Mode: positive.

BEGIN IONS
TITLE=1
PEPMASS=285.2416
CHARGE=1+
269.2215 200
229.1884 257
213.1546 89
187.1471 111 C14H19+
161.1264 108
159.1156 164
147.1143 155
145.1004 94
137.1316 154 C10H17+
135.1185 113
133.1015 266
123.1165 241 C9H15+
121.1012 106
119.0836 248 C9H11+
111.0790 155 C7H11O+
109.0992 506 C8H13+
107.0841 125 C8H11+
95.0863 999 C7H11+
93.0716 174
83.1029 89
83.0827 210
81.0702 747 C6H9+
71.0868 501
69.0702 235 C5H9+
69.0364 93
67.0546 199 C5H7+
57.0701 309 C4H9+
55.0560 149
END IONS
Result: Ion formula C17H33O3+; adduct and structure open. tR 2809 s.

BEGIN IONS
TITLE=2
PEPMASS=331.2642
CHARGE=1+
109.0998 122 C8H13+
97.1021 50 C7H13+
95.0856 275 C7H11+
93.0707 35
85.1009 196 C6H13+
83.0858 110 C6H11+
81.0698 228 C6H9+
71.0858 420 C5H11+
69.0700 82 C5H9+
67.0546 157 C5H7+
58.0737 70
57.0703 999 C4H9+
57.0343 49 C3H5O+
55.0550 134 C4H7+
END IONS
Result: Ion formula C22H35O2+; adduct and structure open. tR 2868 s.

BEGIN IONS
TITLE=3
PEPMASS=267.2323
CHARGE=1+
197.0914 84
163.1431 83
143.0810 97
135.0740 121
133.0964 123
131.0791 148
129.0659 82
119.0847 276 C9H11+
111.0814 124 C7H11O+
109.0991 330 C8H13+
107.0836 165 C8H11+
105.0682 305 C8H9+
95.0840 999 C7H11+
93.0703 374 C7H9+
91.0585 132
85.0658 127 C5H9O+
83.1098 133
83.0842 439 C6H11+
81.0709 804 C6H9+
79.0545 327 C6H7+
71.0491 91 C4H7O+
69.0694 897 C5H9+
69.0406 94
67.0538 769 C5H7+
57.0693 615 C4H9+
56.0592 86
55.0544 923 C4H7+
55.0197 96
END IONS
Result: Ion formula C17H31O2+; adduct and structure open. tR 2800 s.

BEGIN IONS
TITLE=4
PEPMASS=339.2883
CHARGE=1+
322.2805 187
321.2783 685 C21H37O2+
219.2074 67
203.1786 275
165.1248 80
163.1456 80
151.1125 112 C10H15O+
149.1302 95 C11H17+
147.1163 125 C11H15+
137.1308 187 C10H17+
137.0944 92 C9H13O+
135.1164 123 C10H15+
133.0990 93
123.1148 200 C9H15+
123.0796 68 C8H11O+
121.1008 125
119.0849 76 C9H11+
109.1001 187 C8H13+
107.0856 160 C8H11+
97.0983 102
95.0870 273
93.0712 100
85.0656 748 C5H9O+
83.0859 152 C6H11+
81.0707 263 C6H9+
69.0695 143 C5H9+
67.0540 111 C5H7+
57.0707 999 C4H9+
END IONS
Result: Likely formula C21H38O3 ([M+H]+, ion C21H39O3+). tR 2699 s.

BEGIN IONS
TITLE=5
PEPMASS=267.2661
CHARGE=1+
171.1168 91
161.1288 94
151.1467 112 C11H19+
147.1185 91
137.1290 101
135.1135 107
123.1140 310
121.1040 104
111.1172 178 C8H15+
110.1025 87
109.0998 738 C8H13+
107.0847 205 C8H11+
105.0663 99
97.1005 369 C7H13+
95.1258 128
95.0850 966 C7H11+
85.1003 140 C6H13+
84.0899 96
83.0860 399 C6H11+
82.0747 151
81.0691 999 C6H9+
71.0849 181 C5H11+
71.0484 700 C4H7O+
69.0694 520 C5H9+
67.0541 523 C5H7+
59.0524 93
57.0695 416 C4H9+
55.0551 390 C4H7+
END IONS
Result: Ion formula C18H35O+; adduct and structure open. Class: Fatty Acyls. tR 2764 s.

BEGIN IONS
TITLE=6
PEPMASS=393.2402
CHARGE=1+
155.0090 676 C3H8O5P+
109.0990 82
98.9835 999 H4O4P+
97.1044 37
95.0856 242 C7H11+
85.1015 138 C6H13+
83.0868 158
81.0699 215 C6H9+
71.0861 384 C5H11+
69.0714 130
67.0545 131 C5H7+
57.0704 817 C4H9+
57.0342 90 C3H5O+
55.0541 146 C4H7+
END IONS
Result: Ion formula C19H38O6P+; adduct and structure open. tR 2788 s.
Ranked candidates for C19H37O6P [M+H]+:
  0.30 CPA(16:0/0:0), CCCCCCCCCCCCCCCC(=O)OCC1COP(=O)(O)O1
  0.70 not listed

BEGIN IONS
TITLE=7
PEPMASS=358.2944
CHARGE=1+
277.2163 292 C18H29O2+
161.1269 166
155.1073 810 C9H15O2+
149.1325 190 C11H17+
147.1150 169 C11H15+
139.1096 198 C9H15O+
137.0951 245 C9H13O+
135.1152 220 C10H15+
133.0999 239
123.1155 191 C9H15+
121.0981 339
119.0847 271 C9H11+
109.1007 969 C8H13+
107.0863 298 C8H11+
105.0687 203 C8H9+
97.1015 189 C7H13+
95.0864 528 C7H11+
93.0700 392 C7H9+
83.0862 389 C6H11+
83.0521 189
81.0697 999 C6H9+
79.0546 337 C6H7+
71.0826 236
71.0485 757 C4H7O+
69.0702 411 C5H9+
67.0542 862 C5H7+
57.0692 181 C4H9+
55.0543 350 C4H7+
END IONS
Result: Ion formula C20H40NO4+; adduct and structure open. tR 2863 s.

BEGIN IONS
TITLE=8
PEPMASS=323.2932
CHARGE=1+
179.1448 163
175.1458 138 C13H19+
165.1280 216 C11H17O+
161.1316 262 C12H17+
151.1103 131 C10H15O+
147.1166 282 C11H15+
137.1292 149
135.1153 160 C10H15+
133.0996 254
123.1154 200 C9H15+
121.1004 159
119.0853 206 C9H11+
115.0739 139
111.1161 335 C8H15+
109.1000 289 C8H13+
107.0853 220 C8H11+
105.0702 142 C8H9+
97.1003 497 C7H13+
97.0654 135 C6H9O+
95.0848 460 C7H11+
93.0687 138 C7H9+
85.1012 347 C6H13+
83.0857 841 C6H11+
81.0704 388 C6H9+
71.0858 632 C5H11+
69.0703 999 C5H9+
57.0706 977 C4H9+
55.0550 369
END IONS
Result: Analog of FA 18:2; mass difference +42.0470, +C3H6. So [M+H]+ of C21H38O2. Most simply C3H6 more (longer chain), position undetermined. The scaffold is a hypothesis. tR 2759 s.

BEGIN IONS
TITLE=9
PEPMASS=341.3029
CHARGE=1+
161.1318 207
147.1148 314
141.0864 145
137.1297 190
137.0932 173
135.1145 155
133.0974 221
127.0704 137
123.1150 236 C9H15+
123.0787 192 C8H11O+
121.0977 149
119.0861 235
111.1167 208 C8H15+
109.1003 410 C8H13+
107.0827 231
97.0999 711 C7H13+
97.0649 150 C6H9O+
95.0851 418 C7H11+
93.0694 401 C7H9+
85.1002 287 C6H13+
85.0611 146
83.0855 732 C6H11+
81.0689 418 C6H9+
71.0861 342 C5H11+
69.0703 999 C5H9+
67.0549 259 C5H7+
57.0703 876 C4H9+
55.0543 559 C4H7+
END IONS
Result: Level 3: related to FA 22:1, with +O -CH2 (+1.9793 Da). So [M+H]+ of C21H40O3. The scaffold is a hypothesis. tR 2811 s.

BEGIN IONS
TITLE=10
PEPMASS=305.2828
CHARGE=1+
161.1309 116 C12H17+
159.1097 132
147.1140 249
137.1308 186 C10H17+
137.0897 173
133.0996 401
123.1133 126
123.0775 183
121.1011 335
119.0859 476 C9H11+
111.1131 122
110.1043 140
109.0998 397 C8H13+
107.0861 440 C8H11+
107.0472 196 C7H7O+
106.0703 226
105.0687 571 C8H9+
95.0849 999 C7H11+
93.0692 403 C7H9+
91.0557 355
83.0853 269 C6H11+
81.0696 929 C6H9+
79.0536 266 C6H7+
71.0908 128
69.0706 788 C5H9+
67.0532 567 C5H7+
57.0706 617 C4H9+
55.0540 778 C4H7+
END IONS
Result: Ion formula C21H37O+; adduct and structure open. tR 2789 s.

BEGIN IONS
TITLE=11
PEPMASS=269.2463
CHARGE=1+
237.2207 110 C16H29O+
219.2077 144 C16H27+
163.1467 122
149.1298 245
139.1092 80
137.1308 105 C10H17+
136.1212 65
135.1143 471
125.0977 102
123.1163 87 C9H15+
121.0996 530
111.0796 137 C7H11O+
109.1004 320 C8H13+
107.0836 366 C8H11+
105.0675 75
97.1005 540 C7H13+
97.0656 241 C6H9O+
95.0850 549 C7H11+
93.0698 215 C7H9+
85.1006 110 C6H13+
83.0861 765 C6H11+
81.0699 506 C6H9+
79.0558 153
71.0863 310 C5H11+
69.0705 999 C5H9+
67.0544 374 C5H7+
57.0703 584 C4H9+
55.0549 574 C4H7+
END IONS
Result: Ion formula C17H33O2+; adduct and structure open. tR 2861 s.
Ranked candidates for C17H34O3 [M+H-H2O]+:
  0.07 methyl 7-hydroxyhexadecanoate, CCCCCCCCCC(O)CCCCCC(=O)OC
  0.07 methyl 10-hydroxyhexadecanoate, CCCCCCC(O)CCCCCCCCC(=O)OC
  0.06 methyl 8-hydroxyhexadecanoate, CCCCCCCCC(O)CCCCCCC(=O)OC
  0.05 methyl 6-hydroxyhexadecanoate, CCCCCCCCCCC(O)CCCCC(=O)OC
  0.03 methyl 9-hydroxyhexadecanoate, CCCCCCCC(O)CCCCCCCC(=O)OC
  0.72 not listed

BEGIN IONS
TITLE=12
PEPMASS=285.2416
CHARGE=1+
207.2080 144 C15H27+
161.1265 147
149.1313 153 C11H17+
147.1187 200
137.1368 137
135.1151 205 C10H15+
123.1154 276 C9H15+
121.1002 198
119.0863 145 C9H11+
109.0987 628
107.0836 238 C8H11+
105.0683 302 C8H9+
99.0830 181
99.0392 142
97.1008 534 C7H13+
95.0843 999 C7H11+
93.0676 113
91.0547 112 C7H7+
85.0657 310 C5H9O+
83.0864 557 C6H11+
81.0703 543 C6H9+
71.0858 310 C5H11+
71.0488 314 C4H7O+
69.0707 764 C5H9+
67.0540 363 C5H7+
57.0702 856 C4H9+
57.0336 233 C3H5O+
55.0556 428
END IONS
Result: Ion formula C17H33O3+; adduct and structure open. tR 2747 s.

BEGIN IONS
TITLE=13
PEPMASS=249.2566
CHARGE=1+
175.0728 32
145.0963 53
144.0916 41
142.0739 37
128.0563 45
123.1130 86
121.0667 32
119.0862 57
109.1005 371 C8H13+
107.0844 64 C8H11+
105.0699 82
103.0511 34
95.0856 896 C7H11+
93.0698 72 C7H9+
91.0551 90
83.0852 86 C6H11+
82.0749 53
81.0701 999 C6H9+
79.0535 175 C6H7+
69.0698 284 C5H9+
67.0548 498 C5H7+
57.0694 153 C4H9+
55.0543 238 C4H7+
END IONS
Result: Ion formula C18H33+; adduct and structure open. tR 2714 s.

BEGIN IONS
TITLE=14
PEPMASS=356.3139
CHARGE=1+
321.2748 91 C21H37O2+
203.1778 95
151.1121 61 C10H15O+
147.1149 56 C11H15+
137.1292 76
137.0958 55 C9H13O+
135.1141 58
133.0998 50
123.1161 113 C9H15+
123.0791 52 C8H11O+
121.1009 91
111.0810 73 C7H11O+
109.1000 129 C8H13+
109.0647 48 C7H9O+
107.0852 146 C8H11+
105.0688 77 C8H9+
97.0995 51 C7H13+
95.0854 220 C7H11+
93.0702 70 C7H9+
85.0653 337 C5H9O+
83.0850 88 C6H11+
81.0697 223 C6H9+
71.0501 50 C4H7O+
69.0706 142 C5H9+
67.0551 109 C5H7+
58.0744 47
57.0705 999 C4H9+
55.0548 107 C4H7+
END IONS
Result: Likely formula C21H38O3 ([M+NH4]+, ion C21H42NO3+). tR 2708 s.

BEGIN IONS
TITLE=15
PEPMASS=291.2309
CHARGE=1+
173.1266 85
149.1322 186 C11H17+
142.0761 65
135.1152 239 C10H15+
133.1019 374
131.0805 175
123.1105 69
122.1036 73
121.1008 340
119.0831 171
117.0684 149 C9H9+
109.0969 123
109.0641 71 C7H9O+
107.0862 452 C8H11+
105.0711 394
95.0855 444 C7H11+
94.0712 117
93.0695 999 C7H9+
92.0553 72
91.0530 557 C7H7+
83.0852 248 C6H11+
81.0696 592 C6H9+
79.0536 881 C6H7+
77.0405 85
69.0703 458 C5H9+
67.0548 573 C5H7+
57.0702 196 C4H9+
55.0551 578 C4H7+
END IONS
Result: Ion formula C19H31O2+; adduct and structure open. Class: Fatty Acyls. tR 2700 s.

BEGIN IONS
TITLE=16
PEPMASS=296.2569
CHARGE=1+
277.2163 219
163.1431 224
163.1070 353
161.1278 223
151.1093 201
149.1304 299 C11H17+
135.1114 238
133.1006 274
123.0825 236
121.0995 292
111.0757 236
107.0834 580
99.0824 287
97.1006 356 C7H13+
97.0670 210
95.0848 999 C7H11+
93.0694 475 C7H9+
91.0557 202
85.0248 224
83.0844 491 C6H11+
83.0508 203
81.0700 873 C6H9+
79.0519 227
71.0861 572 C5H11+
69.0704 726 C5H9+
67.0534 809 C5H7+
57.0702 711 C4H9+
55.0555 532 C4H7+
END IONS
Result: Ion formula C18H34NO2+; adduct and structure open. tR 2674 s.

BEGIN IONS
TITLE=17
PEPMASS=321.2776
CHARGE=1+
149.1351 83
139.0728 83
135.1142 171
135.0774 101
131.0852 73
123.1153 121 C9H15+
121.1010 448
121.0620 141
119.0813 117
109.1007 371 C8H13+
107.0851 742 C8H11+
105.0693 154 C8H9+
97.0997 304 C7H13+
97.0648 256 C6H9O+
95.0854 635 C7H11+
95.0494 71 C6H7O+
93.0705 999 C7H9+
91.0544 157 C7H7+
85.1011 80 C6H13+
83.0857 463 C6H11+
81.0706 697 C6H9+
79.0544 341 C6H7+
71.0859 222 C5H11+
69.0703 908 C5H9+
67.0546 345 C5H7+
57.0704 597 C4H9+
55.0546 734 C4H7+
55.0187 107 C3H3O+
END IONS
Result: Ion formula C21H37O2+; adduct and structure open. tR 2688 s.

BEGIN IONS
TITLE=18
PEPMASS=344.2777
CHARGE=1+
277.2151 483 C18H29O2+
185.1214 168
179.1396 129
153.0872 149
147.1166 135 C11H15+
137.0941 193 C9H13O+
135.1131 281
135.0796 161 C9H11O+
133.1007 163
125.0954 999 C8H13O+
123.1152 164 C9H15+
123.0767 143
121.0983 315
119.0821 295
109.1014 394 C8H13+
107.0848 555 C8H11+
97.1005 859 C7H13+
95.0831 331
93.0694 335 C7H9+
83.0861 470 C6H11+
83.0511 139
81.0693 694 C6H9+
79.0533 196 C6H7+
71.0854 351 C5H11+
69.0692 423 C5H9+
67.0541 385 C5H7+
57.0705 424 C4H9+
55.0542 663 C4H7+
END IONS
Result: Likely formula C19H34O4 ([M+NH4]+, ion C19H38NO4+). tR 2816 s.
Ranked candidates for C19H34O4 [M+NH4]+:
  0.11 methyl 9,10-dioxooctadecanoate, CCCCCCCCC(=O)C(=O)CCCCCCCC(=O)OC (in silico)
  0.89 not listed

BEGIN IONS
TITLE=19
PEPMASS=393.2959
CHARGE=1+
227.1980 108 C14H27O2+
155.0113 349
149.1320 183 C11H17+
147.1149 163 C11H15+
137.0578 100 C8H9O2+
135.1154 231 C10H15+
129.0172 334 C5H5O4+
123.1156 118 C9H15+
121.1017 342
109.1014 387 C8H13+
107.0845 461 C8H11+
105.0669 138
98.9851 358
97.0992 190 C7H13+
97.0701 176
95.0852 999 C7H11+
93.0692 460 C7H9+
91.0529 125 C7H7+
85.0989 198
83.0848 368 C6H11+
81.0701 728 C6H9+
79.0539 141 C6H7+
71.0856 411 C5H11+
69.0699 691 C5H9+
67.0552 250 C5H7+
57.0714 702
55.0539 456 C4H7+
55.0169 129 C3H3O+
END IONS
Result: Ion formula C24H41O4+; adduct and structure open. tR 2740 s.

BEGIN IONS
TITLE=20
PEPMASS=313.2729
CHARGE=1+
313.2735 387 C19H37O3+ (precursor)
277.2560 44
167.1031 62
161.1292 65
159.1100 45
145.1206 44 C8H17O2+
145.0933 56
139.0719 54
133.0606 51
123.1160 77 C9H15+
117.0884 62
109.1057 246
109.0639 68 C7H9O+
101.0571 49
97.1032 90
95.1173 46
95.0866 311 C7H11+
89.0584 56
85.1014 412 C6H13+
83.0860 162 C6H11+
81.0676 364
76.0755 51
71.0847 697 C5H11+
69.0686 114 C5H9+
67.0549 167 C5H7+
57.0696 999 C4H9+
57.0339 378 C3H5O+
55.0552 158 C4H7+
END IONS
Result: Ion formula C19H37O3+; adduct and structure open. Class: Glycerolipids. tR 2897 s.

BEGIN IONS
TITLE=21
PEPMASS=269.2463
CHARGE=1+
219.2121 86
163.1482 92
149.1299 87
147.1193 94
137.0958 94 C9H13O+
135.1172 452 C10H15+
133.0987 163
123.1164 141 C9H15+
121.1013 354
111.1158 113 C8H15+
111.0799 182 C7H11O+
109.1024 202
107.0853 439 C8H11+
97.1003 523 C7H13+
97.0632 253 C6H9O+
95.0847 629 C7H11+
93.0691 333 C7H9+
85.0999 160 C6H13+
83.0853 929 C6H11+
83.0488 81 C5H7O+
81.0702 581 C6H9+
79.0541 265 C6H7+
71.0861 209 C5H11+
69.0701 999 C5H9+
67.0543 409 C5H7+
57.0702 602 C4H9+
57.0339 104 C3H5O+
55.0547 667 C4H7+
END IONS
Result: Ion formula C17H33O2+; adduct and structure open. tR 2910 s.
Ranked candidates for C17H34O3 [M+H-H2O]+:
  0.07 methyl 7-hydroxyhexadecanoate, CCCCCCCCCC(O)CCCCCC(=O)OC
  0.07 methyl 10-hydroxyhexadecanoate, CCCCCCC(O)CCCCCCCCC(=O)OC
  0.06 methyl 8-hydroxyhexadecanoate, CCCCCCCCC(O)CCCCCCC(=O)OC
  0.05 methyl 6-hydroxyhexadecanoate, CCCCCCCCCCC(O)CCCCC(=O)OC
  0.03 methyl 9-hydroxyhexadecanoate, CCCCCCCC(O)CCCCCCCC(=O)OC
  0.72 not listed

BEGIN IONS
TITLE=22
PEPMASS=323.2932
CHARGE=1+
179.1411 192 C12H19O+
165.1268 243 C11H17O+
161.1312 309 C12H17+
151.1096 127 C10H15O+
147.1156 336 C11H15+
137.1295 167
137.0936 134
135.1161 175 C10H15+
133.1003 289
123.1152 234 C9H15+
121.0998 188
119.0851 187 C9H11+
115.0751 140
111.1157 294 C8H15+
109.1001 347 C8H13+
107.0848 208 C8H11+
105.0693 137 C8H9+
97.1004 667 C7H13+
97.0640 184 C6H9O+
95.0852 501 C7H11+
93.0692 155 C7H9+
85.1013 340 C6H13+
83.0856 887 C6H11+
81.0698 368 C6H9+
71.0857 687 C5H11+
69.0704 999 C5H9+
57.0707 950 C4H9+
55.0544 353
END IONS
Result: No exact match. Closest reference: FA 18:2 ([M+H]+ 281.2475), shifted by +42.0470 (+C3H6). That gives C21H38O2 ([M+H]+). Most simply C3H6 more (longer chain), position undetermined. The link is tentative. tR 2802 s.

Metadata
Source: Sarcandra hainanensis
Instrument: 6520B Q-TOF LC/MS
Study design: UPLC-MS/MS profiling of a Sarcandra hainanensis plant extract to discover lindenane sesquiterpenoids. Runs differ only by the precursor m/z range acquired; there is no comparison between experimental groups.
Sample metadata: material: plant extract
Study: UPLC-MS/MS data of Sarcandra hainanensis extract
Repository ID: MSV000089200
